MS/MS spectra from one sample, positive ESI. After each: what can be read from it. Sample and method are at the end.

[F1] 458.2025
strong (>30%): 257.1176 285.1124 299.1280 [C18H19O4+] 313.1072 [C18H17O5+] 313.1440 [C19H21O4+] 317.1023 317.1389 [C18H21O5+] 327.1231 [C19H19O5+] 331.1176 [C18H19O6+] 331.1546 [C19H23O5+] 341.1388 [C20H21O5+] 345.0969 [C18H17O7+] 345.1340 [C19H21O6+] 349.1287 [C18H21O7+] 359.1115 359.1494 [C20H23O6+ (CH9NO4 lost)] 363.1070 [C18H19O8+ (C3H13NO2 lost)] 363.1451 [C19H23O7+ (C2H9NO3 lost)] 377.1228 [C19H21O8+ (C2H11NO2 lost)] 377.1611 387.1445 [C21H23O7+ (H9NO3 lost)] 391.1449 395.1297 405.1161 405.1550 [C21H25O8+ (2 H2O + NH3 lost)] 423.1268 423.1677 441.1276
medium (5-30%): 215.1064 [C14H15O2+] 227.1076 [C15H15O2+] 231.1019 [C14H15O3+] 245.1167 [C15H17O3+] 271.0970 289.1073 335.1126 373.1299
Call: C21H32NO10+; most likely C21H28O10 as [M+NH4]+. No structure assigned. Retention time: 4.3 min.

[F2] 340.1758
strong (>30%): 117.0548 [C5H9O3+] 171.0655 [C8H11O4+] 305.1023 305.1388 [C17H21O5+ (H2O + NH3 lost)] 322.1294 323.1129 323.1506 340.1763 [C17H26NO6+ (precursor)]
medium (5-30%): 88.0395 95.0856 [C7H11+] 99.0442 [C5H7O2+] 127.0392 [C6H7O3+] 129.0549 [C6H9O3+] 161.0811 [C7H13O4+] 173.0965 [C12H13O+] 175.1120 [C12H15O+] 189.0911 [C12H13O2+] 217.1229 [C14H17O2+] 226.1441 [C12H20NO3+] 231.1023 [C14H15O3+] 234.1125 [C13H16NO3+] 241.1225 [C16H17O2+ (CH9NO4 lost)] 259.0969 [C15H15O4+ (C2H11NO2 lost)] 259.1332 [C16H19O3+ (CH7NO3 lost)] 262.1081 [C14H16NO4+ (C3H10O2 lost)] 277.1073 [C15H17O5+ (C2H9NO lost)] 277.1432 [C16H21O4+ (CH5NO2 lost)] 280.1186 [C14H18NO5+ (C3H8O lost)] 280.1548 [C15H22NO4+ (C2H4O2 lost)] 287.0920 287.1283 [C17H19O4+ (2 H2O + NH3 lost)] 290.1029 294.1343 [C15H20NO5+ (C2H6O lost)] 294.1703 [C16H24NO4+ (CH2O2 lost)] 308.1133 322.1664
Call: Ion formula C17H26NO6+; adduct and structure open. Retention time: 4.4 min.

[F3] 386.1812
strong (>30%): 287.1279 [C17H19O4+ (CH9NO4 lost)] 305.1021 [C16H17O6+ (C2H11NO2 lost)] 305.1385 [C17H21O5+ (CH7NO3 lost)] 323.1124 [C16H19O7+ (C2H9NO lost)] 323.1493 [C17H23O6+ (CH5NO2 lost)] 333.1335 [C18H21O6+ (2 H2O + NH3 lost)] 351.1069 351.1443 [C18H23O7+ (H2O + NH3 lost)] 369.1554 [C18H25O8+ (NH3 lost)]
medium (5-30%): 117.0547 [C5H9O3+] 157.1015 [C12H13+] 173.0962 [C12H13O+] 203.1065 [C13H15O2+] 215.1072 217.1223 [C14H17O2+] 227.1069 [C15H15O2+] 231.1022 241.1229 [C16H17O2+] 243.1383 [C16H19O2+] 245.1174 [C15H17O3+] 259.0967 [C15H15O4+] 259.1331 [C16H19O3+] 263.1280 [C15H19O4+] 273.1123 [C16H17O4+] 277.1074 [C15H17O5+] 277.1436 [C16H21O4+] 291.0865 [C15H15O6+ (C3H13NO2 lost)] 291.1229 [C16H19O5+ (C2H9NO3 lost)] 309.1335 [C16H21O6+ (C2H7NO2 lost)] 315.1230 [C18H19O5+ (H9NO3 lost)] 319.1181 [C17H19O6+ (CH9NO2 lost)] 333.0963 333.1698 337.1293 [C17H21O7+ (CH7NO lost)] 369.1172 386.1837 [C18H28NO8+ (precursor)]
Call: C18H28NO8+; most likely C18H24O8 as [M+NH4]+. No structure assigned. Retention time: 4.4 min.

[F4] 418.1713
strong (>30%): 231.1020 245.1175 [C15H17O3+] 259.0967 [C15H15O4+] 277.1072 [C15H17O5+] 287.0918 [C16H15O5+] 291.1227 [C16H19O5+] 305.1022 [C16H17O6+] 319.1176 [C17H19O6+ (CH9NO4 lost)] 323.1126 [C16H19O7+ (C2H9NO3 lost)] 333.0968 [C17H17O7+ (CH11NO3 lost)] 337.1283 [C17H21O7+ (CH7NO3 lost)] 347.1122 [C18H19O7+ (H9NO3 lost)] 347.1493 351.1072 [C17H19O8+ (CH9NO2 lost)] 355.1387 [C17H23O8+ (CH5NO2 lost)] 365.1227 [C18H21O8+ (2 H2O + NH3 lost)] 365.1606 383.1333 [C18H23O9+ (H2O + NH3 lost)] 383.1717
medium (5-30%): 189.0911 [C12H13O2+] 203.1071 [C13H15O2+] 215.1071 [C14H15O2+] 217.0864 [C13H13O3+] 219.1014 [C13H15O3+] 233.1169 [C14H17O3+] 249.1113 263.0913 273.1123 [C16H17O4+] 287.1281 [C17H19O4+] 295.1180 [C15H19O6+] 301.1071 [C17H17O5+] 305.1385 [C17H21O5+] 309.1331 [C16H21O6+] 319.1542 369.1182 [C17H21O9+ (CH7NO lost)] 401.1401
Call: C18H28NO10+; most likely C18H24O10 as [M+NH4]+. No structure assigned. Retention time: 4.4 min.

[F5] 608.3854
strong (>30%): 89.0598 [C4H9O2+] 133.0861
medium (5-30%): 87.0442 [C4H7O2+] 177.1124 [C8H17O4+]
weak (<5%): 131.0706 591.3586
Call: C26H54O14, [M+NH4]+: HO-PEG13-OH or an isomer (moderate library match). OCCOCCOCCOCCOCCOCCOCCOCCOCCOCCOCCOCCOCCO. Retention time: 4.4 min.

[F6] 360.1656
strong (>30%): 219.1019 [C13H15O3+] 261.1124 [C15H17O4+ (CH9NO4 lost)] 265.1073 [C14H17O5+ (C2H9NO3 lost)] 279.1228 [C15H19O5+ (CH7NO3 lost)] 297.1335 [C15H21O6+ (CH5NO2 lost)] 307.1177 [C16H19O6+ (2 H2O + NH3 lost)] 325.1284 [C16H21O7+ (H2O + NH3 lost)] 343.1380
medium (5-30%): 109.0649 [C7H9O+] 163.0756 [C10H11O2+] 173.0963 [C12H13O+] 175.1118 [C12H15O+] 177.0912 [C11H13O2+] 191.1068 [C12H15O2+] 201.0912 [C13H13O2+] 203.1064 [C13H15O2+] 205.0859 205.1224 [C13H17O2+] 215.1070 [C14H15O2+] 229.0863 [C14H13O3+] 233.0816 [C13H13O4+] 233.1173 [C14H17O3+] 237.1124 [C13H17O4+] 247.0968 [C14H15O4+] 251.0915 [C13H15O5+] 251.1280 [C14H19O4+] 275.0916 [C15H15O5+ (CH11NO3 lost)] 283.1177 [C14H19O6+ (C2H7NO2 lost)] 289.1072 [C16H17O5+ (H9NO3 lost)] 289.1435 293.1021 [C15H17O6+ (CH9NO2 lost)] 297.0973 [C14H17O7+ (C2H9NO lost)] 307.1542 311.1127 [C15H19O7+ (CH7NO lost)] 325.0914 325.1648
Call: C16H26NO8+; most likely C16H22O8 as [M+NH4]+. No structure assigned. Retention time: 4.4 min.

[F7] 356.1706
strong (>30%): 127.0755 [C7H11O2+] 321.1342 [C17H21O6+ (H2O + NH3 lost)] 339.1456
medium (5-30%): 89.0598 [C4H9O2+] 101.0598 [C5H9O2+] 117.0547 [C5H9O3+] 133.0860 159.1169 [C12H15+] 171.1167 [C13H15+] 173.0961 [C12H13O+] 189.0913 [C12H13O2+] 201.0911 203.1067 [C13H15O2+] 215.1072 [C14H15O2+] 229.1227 [C15H17O2+] 231.1383 [C15H19O2+] 233.1176 [C14H17O3+] 243.1020 [C15H15O3+] 247.0969 [C14H15O4+] 247.1333 [C15H19O3+] 257.1177 [C16H17O3+ (CH9NO4 lost)] 261.1127 [C15H17O4+ (C2H9NO3 lost)] 275.0925 [C15H15O5+ (C2H11NO2 lost)] 275.1284 [C16H19O4+ (CH7NO3 lost)] 275.1641 279.1237 [C15H19O5+ (C2H7NO2 lost)] 285.1126 [C17H17O4+ (H9NO3 lost)] 289.1078 [C16H17O5+ (CH9NO2 lost)] 293.1026 [C15H17O6+ (C2H9NO lost)] 293.1389 [C16H21O5+ (CH5NO2 lost)] 303.1233 [C17H19O5+ (2 H2O + NH3 lost)] 303.1596 321.0972 321.1708 339.1076 356.1740 [C17H26NO7+ (precursor)]
Call: C17H26NO7+; most likely C17H22O7 as [M+NH4]+. No structure assigned. Retention time: 4.4 min.

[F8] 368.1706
strong (>30%): 287.1280 [C17H19O4+ (CH7NO3 lost)] 305.1388 [C17H21O5+ (CH5NO2 lost)] 315.1228 [C18H19O5+ (2 H2O + NH3 lost)] 333.1337 [C18H21O6+ (H2O + NH3 lost)] 351.1450 [C18H23O7+ (NH3 lost)] 368.1710 [C18H26NO7+ (precursor)]
medium (5-30%): 157.1015 [C12H13+] 171.1169 [C13H15+] 173.0960 [C12H13O+] 185.0966 [C13H13O+] 199.0961 [C10H15O4+] 199.1122 [C14H15O+] 215.1073 [C14H15O2+] 217.1222 [C14H17O2+] 227.1069 [C15H15O2+] 241.1225 [C16H17O2+] 243.1383 [C16H19O2+] 245.1177 [C15H17O3+] 255.1022 [C16H15O3+] 259.1330 [C16H19O3+] 269.1175 [C17H17O3+ (CH9NO4 lost)] 269.1534 271.1331 [C17H19O3+ (CH7NO4 lost)] 273.1124 [C16H17O4+ (C2H9NO3 lost)] 287.1640 291.1236 [C16H19O5+ (C2H7NO2 lost)] 297.1489 305.1021 [C16H17O6+ (C2H9NO lost)] 315.1596 333.0962 333.1701 336.1038 350.1240 350.1610 [C18H24NO6+ (H2O lost)] 351.1073 351.1812
Call: Ion formula C18H26NO7+; adduct and structure open. Retention time: 4.4 min.

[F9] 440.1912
strong (>30%): 299.1284 [C18H19O4+] 341.1390 [C20H21O5+ (CH9NO4 lost)] 359.1495 [C20H23O6+ (CH7NO3 lost)] 377.1617 387.1447 [C21H23O7+ (2 H2O + NH3 lost)] 405.1164 405.1555 [C21H25O8+ (H2O + NH3 lost)] 423.1721
medium (5-30%): 111.0441 [C6H7O2+] 211.1126 [C15H15O+] 215.1071 [C14H15O2+] 227.1074 [C15H15O2+] 239.1078 [C16H15O2+] 253.1230 255.1386 [C17H19O2+] 271.0988 271.1332 [C17H19O3+] 281.1176 [C18H17O3+] 285.1125 295.1334 [C19H19O3+] 313.1075 [C18H17O5+] 313.1439 [C19H21O4+] 317.1396 [C18H21O5+] 323.1281 [C20H19O4+] 327.1232 [C19H19O5+] 331.1181 [C18H19O6+] 345.1345 [C19H21O6+ (C2H9NO3 lost)] 359.1123 [C19H19O7+ (C2H11NO2 lost)] 363.1454 [C19H23O7+ (C2H7NO2 lost)] 369.1334 [C21H21O6+ (H9NO3 lost)] 373.1302 377.1230 [C19H21O8+ (C2H9NO lost)] 387.1052 391.1463 423.1236 440.1878 [C21H30NO9+ (precursor)]
Call: C21H30NO9+; most likely C21H26O9 as [M+NH4]+. No structure assigned. Retention time: 4.5 min.

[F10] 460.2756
strong (>30%): 89.0599 [C4H9O2+] 117.0548 [C5H9O3+] 133.0861
medium (5-30%): 87.0442 [C4H7O2+] 161.0813 [C7H13O4+] 177.1125 [C8H17O4+] 361.1289 365.1238 379.1393 407.1340 425.1395
weak (<5%): 347.1131 407.1733
Call: C19H42NO11+; most likely C19H38O11 as [M+NH4]+. No structure assigned. Likely class: Carboxylic acids and derivatives. Retention time: 4.5 min.
Possible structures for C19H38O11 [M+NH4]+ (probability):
COC(=O)COCCOCCOCCOCCOCCOCCOCCOCCO 0.23
O=C(O)CCOCCOCCOCCOCCOCCOCCOCCOCCO 0.07
other 0.70

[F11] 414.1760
strong (>30%): 315.1230 [C18H19O5+ (CH9NO4 lost)] 333.1336 [C18H21O6+ (CH7NO3 lost)] 351.1444 [C18H23O7+ (CH5NO2 lost)] 361.1283 [C19H21O7+ (2 H2O + NH3 lost)] 361.1658 379.1388 [C19H23O8+ (H2O + NH3 lost)] 397.1486
medium (5-30%): 117.0547 [C5H9O3+] 215.1068 [C14H15O2+] 227.1071 [C15H15O2+] 229.1223 [C15H17O2+] 231.1017 [C14H15O3+] 241.1226 [C16H17O2+] 245.1176 [C15H17O3+] 255.1019 [C16H15O3+] 259.0968 259.1330 [C16H19O3+] 269.1176 [C17H17O3+] 271.1329 [C17H19O3+] 273.1123 [C16H17O4+] 287.1278 [C17H19O4+] 291.1231 [C16H19O5+] 297.1125 [C18H17O4+] 301.1072 [C17H17O5+] 301.1436 [C18H21O4+] 305.1387 [C17H21O5+] 315.1595 319.1181 [C17H19O6+ (C2H9NO3 lost)] 333.1701 337.1289 [C17H21O7+ (C2H7NO2 lost)] 343.1176 [C19H19O6+ (H9NO3 lost)] 343.1549 347.1134 [C18H19O7+ (CH9NO2 lost)] 365.1241 [C18H21O8+ (CH7NO lost)] 379.1014 379.1776
Call: C19H28NO9+; most likely C19H24O9 as [M+NH4]+. No structure assigned. Retention time: 4.5 min.

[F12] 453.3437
strong (>30%): 100.1121 [C6H14N+] 209.1650 [C12H21N2O+] 435.3334 [C24H43N4O3+ (H2O lost)] 453.3440 [C24H45N4O4+ (precursor)]
medium (5-30%): 182.1541 [C11H20NO+] 210.1490 [C12H20NO2+] 226.1916 [C12H24N3O+] 326.2805 [C18H36N3O2+] 336.2285 [C18H30N3O3+]
weak (<5%): 83.0857 [C6H11+] 111.0441 [C6H7O2+] 127.0867 [C6H11N2O+] 128.0706 [C6H10NO2+] 139.0866 [C7H11N2O+] 140.0707 [C7H10NO2+] 227.1754 [C12H23N2O2+] 228.1597 [C12H22NO3+] 335.2447 [C18H31N4O2+] 417.3231 [C24H41N4O2+ (2 H2O lost)]
Call: Ion formula C24H45N4O4+; adduct and structure open. Likely class: Lactams. Retention time: 4.5 min.

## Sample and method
Source given for the study: Ocean Environmental Samples
Instrument: Q Exactive
Study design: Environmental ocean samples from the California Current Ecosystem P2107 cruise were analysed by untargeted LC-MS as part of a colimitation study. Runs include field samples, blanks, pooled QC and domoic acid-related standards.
Method: Q Exactive
Title: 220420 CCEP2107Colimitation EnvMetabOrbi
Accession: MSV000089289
